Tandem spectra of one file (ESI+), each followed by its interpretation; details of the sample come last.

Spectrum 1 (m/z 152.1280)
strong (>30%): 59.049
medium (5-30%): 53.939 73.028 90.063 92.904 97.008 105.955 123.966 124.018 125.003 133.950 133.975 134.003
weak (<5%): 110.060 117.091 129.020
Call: C6H18NO3+; most likely C6H14O3 as [M+NH4]+. No structure assigned. Class: Organooxygen compounds. RT 5.2 min.
Peak formulas, by exact mass: 59.049 = C3H7O+; 73.028 = C3H5O2+; 117.091 = C6H13O2+
Possible structures for C6H14O3 [M+NH4]+ (probability): 1,1'-oxydi-2-propanol, CC(O)COCC(C)O 0.07; Diglyme, COCCOCCOC 0.04; not listed 0.89

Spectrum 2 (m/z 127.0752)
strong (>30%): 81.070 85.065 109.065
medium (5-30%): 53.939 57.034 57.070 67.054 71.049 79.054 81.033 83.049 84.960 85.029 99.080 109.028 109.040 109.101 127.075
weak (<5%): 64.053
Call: The ion is C7H11O2+. RT 5.1 min.
Peak formulas, by exact mass: 57.034 = C3H5O+; 57.070 = C4H9+; 67.054 = C5H7+; 71.049 = C4H7O+; 79.054 = C6H7+; 81.033 = C5H5O+; 81.070 = C6H9+; 83.049 = C5H7O+; 85.029 = C4H5O2+; 85.065 = C5H9O+; 99.080 = C6H11O+; 109.065 = C7H9O+; 127.075 = C7H11O2+ precursor

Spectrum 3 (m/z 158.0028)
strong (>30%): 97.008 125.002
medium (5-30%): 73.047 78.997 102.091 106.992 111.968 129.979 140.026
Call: No confident match or formula. RT 5.2 min.

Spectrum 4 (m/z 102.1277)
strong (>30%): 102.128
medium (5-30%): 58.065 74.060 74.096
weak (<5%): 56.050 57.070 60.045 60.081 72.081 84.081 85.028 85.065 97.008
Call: C6H16N+; most likely C6H15N as [M+H]+. No structure assigned. Class: Organonitrogen compounds. RT 5.2 min.
Peak formulas, by exact mass: 57.070 = C4H9+; 58.065 = C3H8N+; 60.081 = C3H10N+; 72.081 = C4H10N+; 74.096 = C4H12N+; 102.128 = C6H16N+ precursor
Possible structures for C6H15N [M+H]+ (probability): Triethylamine, CCN(CC)CC 0.43; not listed 0.57

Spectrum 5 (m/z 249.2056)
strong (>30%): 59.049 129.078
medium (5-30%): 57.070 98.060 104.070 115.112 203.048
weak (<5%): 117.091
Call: C13H29O4+; most likely C13H28O4 as [M+H]+. No structure assigned. Class: Organooxygen compounds. RT 5.4 min.
Peak formulas, by exact mass: 57.070 = C4H9+; 59.049 = C3H7O+; 115.112 = C7H15O+; 117.091 = C6H13O2+

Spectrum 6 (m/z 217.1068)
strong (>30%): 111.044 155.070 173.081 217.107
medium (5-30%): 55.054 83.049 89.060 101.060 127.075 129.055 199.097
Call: The ion is C10H17O5+. RT 5.3 min.
Peak formulas, by exact mass: 55.054 = C4H7+; 83.049 = C5H7O+; 89.060 = C4H9O2+; 101.060 = C5H9O2+; 111.044 = C6H7O2+; 127.075 = C7H11O2+; 129.055 = C6H9O3+; 155.070 = C8H11O3+; 173.081 = C8H13O4+; 199.097 = C10H15O4+; 217.107 = C10H17O5+ precursor

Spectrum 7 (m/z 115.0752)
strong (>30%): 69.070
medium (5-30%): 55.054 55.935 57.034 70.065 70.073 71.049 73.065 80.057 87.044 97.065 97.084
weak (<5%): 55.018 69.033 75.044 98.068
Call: C6H11O2+; most likely C6H10O2 as [M+H]+. No structure assigned. RT 5.2 min.
Peak formulas, by exact mass: 55.018 = C3H3O+; 55.054 = C4H7+; 57.034 = C3H5O+; 69.033 = C4H5O+; 69.070 = C5H9+; 71.049 = C4H7O+; 73.065 = C4H9O+; 75.044 = C3H7O2+; 87.044 = C4H7O2+; 97.065 = C6H9O+

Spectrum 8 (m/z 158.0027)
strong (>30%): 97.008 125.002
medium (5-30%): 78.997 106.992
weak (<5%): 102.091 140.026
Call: Unassigned. RT 5.4 min.

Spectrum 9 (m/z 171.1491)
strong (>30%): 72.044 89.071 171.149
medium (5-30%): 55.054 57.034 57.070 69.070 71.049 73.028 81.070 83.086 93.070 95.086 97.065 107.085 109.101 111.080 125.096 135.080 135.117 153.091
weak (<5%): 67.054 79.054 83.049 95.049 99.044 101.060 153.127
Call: C9H19N2O+; most likely C9H18N2O as [M+H]+. No structure assigned. RT 5.2 min.
Peak formulas, by exact mass: 55.054 = C4H7+; 57.034 = C3H5O+; 57.070 = C4H9+; 67.054 = C5H7+; 69.070 = C5H9+; 71.049 = C4H7O+; 72.044 = C3H6NO+; 79.054 = C6H7+; 81.070 = C6H9+; 83.049 = C5H7O+; 83.086 = C6H11+; 89.071 = C3H9N2O+; 93.070 = C7H9+; 95.086 = C7H11+; 97.065 = C6H9O+; 107.085 = C8H11+; 109.101 = C8H13+; 111.080 = C7H11O+; 125.096 = C8H13O+; 171.149 = C9H19N2O+ precursor
Possible structures for C9H18N2O [M+H]+ (probability): 3-Cyclohexyl-1,1-dimethylurea, CN(C)C(=O)NC1CCCCC1 0.49; N,N,4,4,6-pentamethyl-5,6-dihydro-1,3-oxazin-2-amine, CC1CC(C)(C)N=C(N(C)C)O1 0.04; not listed 0.47

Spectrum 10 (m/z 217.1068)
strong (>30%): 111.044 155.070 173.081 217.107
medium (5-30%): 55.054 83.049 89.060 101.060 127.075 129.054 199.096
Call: The ion is C10H17O5+. RT 5.4 min.
Peak formulas, by exact mass: 55.054 = C4H7+; 83.049 = C5H7O+; 89.060 = C4H9O2+; 101.060 = C5H9O2+; 111.044 = C6H7O2+; 127.075 = C7H11O2+; 129.054 = C6H9O3+; 155.070 = C8H11O3+; 173.081 = C8H13O4+; 199.096 = C10H15O4+; 217.107 = C10H17O5+ precursor

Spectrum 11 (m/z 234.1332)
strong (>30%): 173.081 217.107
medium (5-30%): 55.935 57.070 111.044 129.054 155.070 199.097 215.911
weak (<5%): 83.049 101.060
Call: The ion is C10H20NO5+. RT 5.1 min.
Peak formulas, by exact mass: 57.070 = C4H9+; 83.049 = C5H7O+; 101.060 = C5H9O2+; 111.044 = C6H7O2+; 129.054 = C6H9O3+; 155.070 = C8H11O3+; 173.081 = C8H13O4+; 199.097 = C10H15O4+; 217.107 = C10H17O5+

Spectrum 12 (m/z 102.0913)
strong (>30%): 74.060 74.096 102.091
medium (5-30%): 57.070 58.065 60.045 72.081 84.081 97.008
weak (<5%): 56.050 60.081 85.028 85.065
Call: The ion is C5H12NO+. RT 5.1 min.
Peak formulas, by exact mass: 56.050 = C3H6N+; 57.070 = C4H9+; 58.065 = C3H8N+; 60.045 = C2H6NO+; 60.081 = C3H10N+; 72.081 = C4H10N+; 74.060 = C3H8NO+; 74.096 = C4H12N+; 84.081 = C5H10N+; 85.065 = C5H9O+; 102.091 = C5H12NO+ precursor

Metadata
Organism or sample type: Komagataella phaffii
Mass spectrometer: Q Exactive HF
Method: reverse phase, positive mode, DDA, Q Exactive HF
Title: Komagataella phaffii metabolites RP ACN
MassIVE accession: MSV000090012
